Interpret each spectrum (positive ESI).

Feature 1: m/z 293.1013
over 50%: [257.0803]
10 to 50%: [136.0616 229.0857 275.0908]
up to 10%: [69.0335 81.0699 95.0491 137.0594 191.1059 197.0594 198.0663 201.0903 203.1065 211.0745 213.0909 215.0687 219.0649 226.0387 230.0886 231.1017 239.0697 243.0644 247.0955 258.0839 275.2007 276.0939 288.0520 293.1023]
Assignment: Formula C15H16O6, ion [M+H]+. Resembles Altenuene (COc1cc(O)c2c(c1)C1=CC(O)C(O)CC1(C)OC2=O) but not peak for peak; possibly an isomer. Retention time: 1.1 min.
Fragment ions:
- 69.0335 = C4H5O+
- 191.1059 = C12H15O2+
- 197.0594 = C13H9O2+ (C2H8O4 lost)
- 201.0903 = C13H13O2+ (C2H4O4 lost)
- 203.1065 = C13H15O2+ (C2H2O4 lost)
- 211.0745 = C14H11O2+ (CH6O4 lost)
- 213.0909 = C14H13O2+ (CH4O4 lost)
- 229.0857 = C14H13O3+ (CH2O2 + H2O lost)
- 231.1017 = C14H15O3+ (CH2O3 lost)
- 239.0697 = C15H11O3+ (3 H2O lost)
- 257.0803 = C15H13O4+ (2 H2O lost)
- 275.0908 = C15H15O5+ (H2O lost)
- 293.1023 = precursor

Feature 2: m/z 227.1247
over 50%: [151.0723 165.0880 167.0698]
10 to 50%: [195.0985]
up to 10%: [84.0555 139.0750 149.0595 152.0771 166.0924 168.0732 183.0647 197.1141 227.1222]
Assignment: Unknown. Retention time: 1.3 min.

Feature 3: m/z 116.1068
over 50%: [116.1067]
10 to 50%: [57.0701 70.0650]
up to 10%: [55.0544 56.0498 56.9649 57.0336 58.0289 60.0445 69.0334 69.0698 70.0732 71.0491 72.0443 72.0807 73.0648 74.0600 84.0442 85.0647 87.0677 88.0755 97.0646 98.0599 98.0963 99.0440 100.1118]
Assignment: The ion is C6H14NO+. (p = 1.00). Retention time: 1.2 min.
Fragment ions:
- 55.0544 = C4H7+ (C2H7NO lost)
- 56.0498 = C3H6N+ (C3H8O lost)
- 57.0336 = C3H5O+ (C3H9N lost)
- 57.0701 = C4H9+ (C2H5NO lost)
- 58.0289 = C2H4NO+ (C4H10 lost)
- 69.0698 = C5H9+ (CH5NO lost)
- 70.0650 = C4H8N+ (C2H6O lost)
- 71.0491 = C4H7O+ (C2H7N lost)
- 72.0807 = C4H10N+ (C2H4O lost)
- 73.0648 = C4H9O+ (C2H5N lost)
- 74.0600 = C3H8NO+ (C3H6 lost)
- 85.0647 = C5H9O+ (CH5N lost)
- 88.0755 = C4H10NO+ (C2H4 lost)
- 98.0963 = C6H12N+ (H2O lost)
- 116.1067 = precursor

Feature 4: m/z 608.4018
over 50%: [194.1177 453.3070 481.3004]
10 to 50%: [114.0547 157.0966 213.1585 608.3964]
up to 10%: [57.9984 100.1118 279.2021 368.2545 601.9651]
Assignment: Likely formula C31H53N5O7 ([M+H]+, ion C31H54N5O7+). (p = 0.99). Retention time: 1.1 min.
Chance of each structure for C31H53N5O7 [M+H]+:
- CCC(C)C1N=C(O)C2CCCN2C(=O)C(CC(C)C)OC(=O)CCN=C(O)C(C)N(C)C(=O)C(C(C)CC)N(C)C1=O: 0.07
- CCC(C)C1NC(=O)C2CCCN2C(=O)C(C(C)CC)OC(=O)CCNC(=O)C(C)N(C)C(=O)C(C(C)CC)N(C)C1=O: 0.06
- other: 0.87
Fragment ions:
- 100.1118 = C6H14N+
- 114.0547 = C5H8NO2+
- 157.0966 = C7H13N2O2+
- 194.1177 = C11H16NO2+
- 213.1585 = C11H21N2O2+
- 279.2021 = C11H27N4O4+
- 368.2545 = C19H34N3O4+
- 453.3070 = C23H41N4O5+
- 481.3004 = C24H41N4O6+
- 608.3964 = precursor

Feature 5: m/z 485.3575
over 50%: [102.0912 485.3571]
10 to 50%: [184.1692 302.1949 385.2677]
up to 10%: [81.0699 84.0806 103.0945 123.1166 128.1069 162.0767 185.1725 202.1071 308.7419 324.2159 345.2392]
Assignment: Likely formula C26H48N2O6 ([M+H]+, ion C26H49N2O6+). (p = 0.98). Retention time: 1.2 min.
Chance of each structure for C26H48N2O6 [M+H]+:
- CC1(C)CC(OC(=O)CCC(=O)OC2CC(C)(C)N(CCO)C(C)(C)C2)CC(C)(C)N1CCO: 0.49
- CCON1C(C)(C)CC(OC(=O)CCC(=O)OC2CC(C)(C)N(OCC)C(C)(C)C2)CC1(C)C: 0.05
- other: 0.46
Fragment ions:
- 84.0806 = C5H10N+
- 102.0912 = C5H12NO+
- 123.1166 = C9H15+
- 128.1069 = C7H14NO+
- 184.1692 = C11H22NO+
- 202.1071 = C9H16NO4+
- 302.1949 = C15H28NO5+
- 385.2677 = C20H37N2O5+
- 485.3571 = precursor

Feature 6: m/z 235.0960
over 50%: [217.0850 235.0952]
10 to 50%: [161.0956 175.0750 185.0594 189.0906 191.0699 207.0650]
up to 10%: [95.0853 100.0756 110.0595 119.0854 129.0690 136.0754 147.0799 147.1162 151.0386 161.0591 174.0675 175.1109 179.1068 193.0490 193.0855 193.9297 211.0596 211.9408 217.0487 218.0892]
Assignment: The ion is C13H15O4+. (p = 1.00). Retention time: 1.2 min.
Fragment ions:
- 95.0853 = C7H11+
- 119.0854 = C9H11+
- 129.0690 = C10H9+
- 147.0799 = C10H11O+ (C3H4O3 lost)
- 147.1162 = C11H15+ (C2O4 lost)
- 151.0386 = C8H7O3+ (C5H8O lost)
- 161.0591 = C10H9O2+ (C3H6O2 lost)
- 161.0956 = C11H13O+ (C2H2O3 lost)
- 175.0750 = C11H11O2+ (C2H4O2 lost)
- 179.1068 = C11H15O2+ (C2O2 lost)
- 185.0594 = C12H9O2+ (CH6O2 lost)
- 189.0906 = C12H13O2+ (CH2O2 lost)
- 191.0699 = C11H11O3+ (C2H4O lost)
- 193.0490 = C10H9O4+ (C3H6 lost)
- 193.0855 = C11H13O3+ (C2H2O lost)
- 207.0650 = C11H11O4+ (C2H4 lost)
- 217.0850 = C13H13O3+ (H2O lost)
- 235.0952 = precursor

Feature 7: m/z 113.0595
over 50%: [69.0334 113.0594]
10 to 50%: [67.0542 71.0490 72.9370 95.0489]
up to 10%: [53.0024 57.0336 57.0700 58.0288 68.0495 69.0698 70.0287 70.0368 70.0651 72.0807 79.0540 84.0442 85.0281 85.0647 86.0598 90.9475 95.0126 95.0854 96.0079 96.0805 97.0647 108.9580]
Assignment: The ion is C6H9O2+. May be an in-source fragment. (p = 1.00). Retention time: 1.2 min.
Fragment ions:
- 57.0336 = C3H5O+ (C3H4O lost)
- 67.0542 = C5H7+ (CH2O2 lost)
- 69.0334 = C4H5O+ (C2H4O lost)
- 69.0698 = C5H9+ (CO2 lost)
- 71.0490 = C4H7O+ (C2H2O lost)
- 85.0647 = C5H9O+ (CO lost)
- 95.0489 = C6H7O+ (H2O lost)
- 113.0594 = precursor

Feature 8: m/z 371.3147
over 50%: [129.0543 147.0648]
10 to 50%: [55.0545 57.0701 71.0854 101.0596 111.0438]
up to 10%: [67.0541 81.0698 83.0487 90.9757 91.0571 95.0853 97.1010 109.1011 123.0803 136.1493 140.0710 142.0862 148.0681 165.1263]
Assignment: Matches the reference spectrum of Di(2-ethylhexyl) adipate. Formula C22H42O4, ion [M+H]+, structure CCCCC(CC)COC(=O)CCCCC(=O)OCC(CC)CCCC. Retention time: 1.3 min.
Fragment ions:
- 55.0545 = C4H7+
- 57.0701 = C4H9+ (piece *CCCC)
- 71.0854 = C5H11+
- 101.0596 = C5H9O2+
- 111.0438 = C6H7O2+
- 129.0543 = C6H9O3+
- 147.0648 = C6H11O4+

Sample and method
Organism: Alternaria
MS platform: Q Exactive
Preparation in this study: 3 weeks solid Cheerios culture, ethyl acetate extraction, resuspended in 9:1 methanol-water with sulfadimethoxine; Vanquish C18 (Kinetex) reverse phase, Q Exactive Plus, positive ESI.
Material: fungal culture extract
Method: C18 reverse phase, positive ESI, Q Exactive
Extract: ethyl acetate
Time: 3 weeks
Project: Chemical and Genetic Fungal Diversity
MassIVE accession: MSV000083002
